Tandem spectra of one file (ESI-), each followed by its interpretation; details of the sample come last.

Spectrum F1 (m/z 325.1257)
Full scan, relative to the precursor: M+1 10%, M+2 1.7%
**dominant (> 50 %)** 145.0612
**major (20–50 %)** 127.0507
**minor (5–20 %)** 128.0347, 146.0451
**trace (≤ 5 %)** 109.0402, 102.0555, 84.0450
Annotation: Formula only (level 4): ion C11H21N2O9-; adduct uncertain. Elutes at 41 s. Collision energy 35.
Fragment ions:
- 109.0402 C5H5N2O-
- 127.0507 C5H7N2O2-
- 128.0347 C5H6NO3-
- 145.0612 C5H9N2O3-
- 146.0451 C5H8NO4-

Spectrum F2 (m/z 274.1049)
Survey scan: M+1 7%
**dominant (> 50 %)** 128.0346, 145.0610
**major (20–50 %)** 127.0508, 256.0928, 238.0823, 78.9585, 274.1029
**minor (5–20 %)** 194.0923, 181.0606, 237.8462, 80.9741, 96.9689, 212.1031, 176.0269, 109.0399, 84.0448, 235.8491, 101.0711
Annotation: Composition C10H16N3O6-; not identified further. Likely class: Carboxylic acids and derivatives. Elutes at 56 s. Collision energy 35.
Fragment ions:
- 84.0448 C4H6NO-
- 101.0711 C4H9N2O-
- 109.0399 C5H5N2O-
- 127.0508 C5H7N2O2-
- 128.0346 C5H6NO3-
- 145.0610 C5H9N2O3-
- 181.0606 C8H9N2O3-
- 194.0923 C9H12N3O2-
- 212.1031 C9H14N3O3-
- 238.0823 C10H12N3O4-
- 256.0928 C10H14N3O5-
- 274.1029 precursor

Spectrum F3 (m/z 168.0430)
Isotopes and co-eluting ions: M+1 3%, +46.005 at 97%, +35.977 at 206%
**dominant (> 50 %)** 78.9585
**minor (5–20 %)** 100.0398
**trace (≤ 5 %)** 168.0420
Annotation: Likely formula C4H12NO4P ([M-H]-, ion C4H11NO4P-). Elutes at 42 s. Collision energy 35.
Fragment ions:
- 78.9585 O3P-
- 168.0420 precursor
Possible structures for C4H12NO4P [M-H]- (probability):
- Demanyl phosphate, CN(C)CCOP(=O)(O)O: 45%
- 2-(ethylamino)ethyl dihydrogen phosphate, CCNCCOP(=O)(O)O: 6%
- (2-amino-2-methylpropyl) dihydrogen phosphate, CC(C)(N)COP(=O)(O)O: 4%
- something else: 45%

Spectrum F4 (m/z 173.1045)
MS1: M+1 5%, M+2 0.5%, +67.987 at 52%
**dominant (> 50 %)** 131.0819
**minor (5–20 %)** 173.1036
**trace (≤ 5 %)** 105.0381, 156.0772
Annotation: Composition C6H13N4O2-; not identified further. Elutes at 38 s. Collision energy 35.
Fragment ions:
- 131.0819 C5H11N2O2-
- 173.1036 precursor

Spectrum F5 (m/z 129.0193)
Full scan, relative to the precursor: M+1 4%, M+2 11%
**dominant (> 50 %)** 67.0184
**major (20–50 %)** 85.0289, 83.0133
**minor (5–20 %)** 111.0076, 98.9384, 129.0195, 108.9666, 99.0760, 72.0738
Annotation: Composition C5H5O4-; not identified further. Elutes at 52 s. Collision energy 35.
Fragment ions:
- 67.0184 C4H3O-
- 83.0133 C4H3O2-
- 85.0289 C4H5O2-
- 111.0076 C5H3O3-
- 129.0195 precursor

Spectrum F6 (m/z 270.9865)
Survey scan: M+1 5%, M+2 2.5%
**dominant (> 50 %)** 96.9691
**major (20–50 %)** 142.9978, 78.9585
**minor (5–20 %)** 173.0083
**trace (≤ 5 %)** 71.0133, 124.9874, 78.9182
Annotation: Likely formula C6H9O10P ([M-H]-, ion C6H8O10P-). Elutes at 59 s. Collision energy 35.
Fragment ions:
- 78.9585 O3P-
- 96.9691 H2O4P-
- 142.9978 C5H3O5-
- 173.0083 C6H5O6-
Possible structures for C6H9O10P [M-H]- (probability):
- O=C1OC(C(O)(CO)OP(=O)(O)O)C(O)=C1O: 10%
- O=C1OC(C(O)CO)C(O)=C1OOP(=O)(O)O: 5%
- O=C1OC(CO)(C(O)OP(=O)(O)O)C(O)=C1O (in silico): 5%
- O=C1OC(OP(=O)(O)O)(C(O)CO)C(O)=C1O (in silico): 3%
- something else: 77%

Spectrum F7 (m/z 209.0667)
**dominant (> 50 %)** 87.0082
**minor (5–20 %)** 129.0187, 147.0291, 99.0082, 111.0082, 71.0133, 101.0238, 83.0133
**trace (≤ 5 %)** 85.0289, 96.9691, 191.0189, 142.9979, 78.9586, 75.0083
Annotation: Composition C7H13O7-; not identified further. Elutes at 52 s. Collision energy 35.
Fragment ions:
- 71.0133 C3H3O2-
- 83.0133 C4H3O2-
- 85.0289 C4H5O2-
- 87.0082 C3H3O3-
- 99.0082 C4H3O3-
- 101.0238 C4H5O3-
- 111.0082 C5H3O3-
- 129.0187 C5H5O4-
- 147.0291 C5H7O5-

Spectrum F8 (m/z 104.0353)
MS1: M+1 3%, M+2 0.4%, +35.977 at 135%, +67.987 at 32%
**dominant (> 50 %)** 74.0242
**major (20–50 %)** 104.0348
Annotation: [M-H]- of C3H7NO3: SERINE, NC(CO)C(=O)O. Likely class: Carboxylic acids and derivatives. Elutes at 41 s. Collision energy 35.
Fragment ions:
- 74.0242 C2H4NO2- glycinate
- 104.0348 precursor
Possible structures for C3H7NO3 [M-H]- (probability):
- SERINE, NC(CO)C(=O)O: 91%
- something else: 9%

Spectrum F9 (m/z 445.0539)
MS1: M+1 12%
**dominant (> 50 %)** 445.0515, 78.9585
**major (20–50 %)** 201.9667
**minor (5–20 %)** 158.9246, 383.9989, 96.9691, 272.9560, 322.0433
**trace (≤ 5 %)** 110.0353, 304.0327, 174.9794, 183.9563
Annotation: [M-H]- of Cdp-ethanolamine (C11H20N4O11P2); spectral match. NCCOP(=O)(O)OP(=O)(O)OCC1OC(n2ccc(N)nc2=O)C(O)C1O No standard was run, so an isomer is possible. Elutes at 49 s. Collision energy 35.
Fragment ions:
- 78.9585 O3P- metaphosphate
- 96.9691 H2O4P- dihydrogen phosphate
- 110.0353 C4H4N3O-
- 174.9794 C5H4O5P-
- 183.9563 C2H4NO5P2-
- 201.9667 C2H6NO6P2-
- 272.9560 C5H7O9P2-
- 304.0327 C9H11N3O7P-
- 383.9989 C9H12N3O10P2-
- 445.0515 precursor

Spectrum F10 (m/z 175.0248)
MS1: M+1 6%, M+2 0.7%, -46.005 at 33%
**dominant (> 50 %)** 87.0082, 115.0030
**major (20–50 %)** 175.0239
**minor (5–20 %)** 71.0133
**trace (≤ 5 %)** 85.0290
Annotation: Composition C6H7O6-; not identified further. Likely class: Dihydrofurans. Elutes at 59 s. Collision energy 35.
Fragment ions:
- 71.0133 C3H3O2-
- 87.0082 C3H3O3-
- 115.0030 C4H3O4-
- 175.0239 precursor

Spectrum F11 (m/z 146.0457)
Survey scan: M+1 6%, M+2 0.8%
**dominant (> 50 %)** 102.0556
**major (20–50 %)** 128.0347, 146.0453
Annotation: [M-H]- of C5H9NO4: glutamic acid, NC(CCC(=O)O)C(=O)O. Likely class: Carboxylic acids and derivatives. Elutes at 42 s. Collision energy 35.
Fragment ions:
- 102.0556 C4H8NO2-
- 128.0347 C5H6NO3-
- 146.0453 precursor
Possible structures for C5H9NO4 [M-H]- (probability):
- glutamic acid, NC(CCC(=O)O)C(=O)O: 96%
- something else: 4%

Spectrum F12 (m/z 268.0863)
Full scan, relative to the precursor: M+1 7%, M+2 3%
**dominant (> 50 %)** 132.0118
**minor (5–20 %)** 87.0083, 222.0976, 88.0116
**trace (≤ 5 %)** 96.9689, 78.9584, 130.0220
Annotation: Best ion formula, uncertain: C9H18NO6S-. Elutes at 51 s. Collision energy 35.
Fragment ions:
- 87.0083 C3H3O3-
- 132.0118 C4H6NO2S-
- 222.0976 C8H16NO6-

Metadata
Organism or sample type: Homo sapiens
Acquired on: Thermo Fusion Tribrid Orbitrap
Preparation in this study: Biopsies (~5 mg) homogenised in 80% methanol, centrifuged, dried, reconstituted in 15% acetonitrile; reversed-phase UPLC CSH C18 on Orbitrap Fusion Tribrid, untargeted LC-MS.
Material: colon biopsy
Clinical group: ulcerative colitis
Treatment: after FMT-AID
Run details: factor: Post-FMT; sample source: Biopsy
Dataset: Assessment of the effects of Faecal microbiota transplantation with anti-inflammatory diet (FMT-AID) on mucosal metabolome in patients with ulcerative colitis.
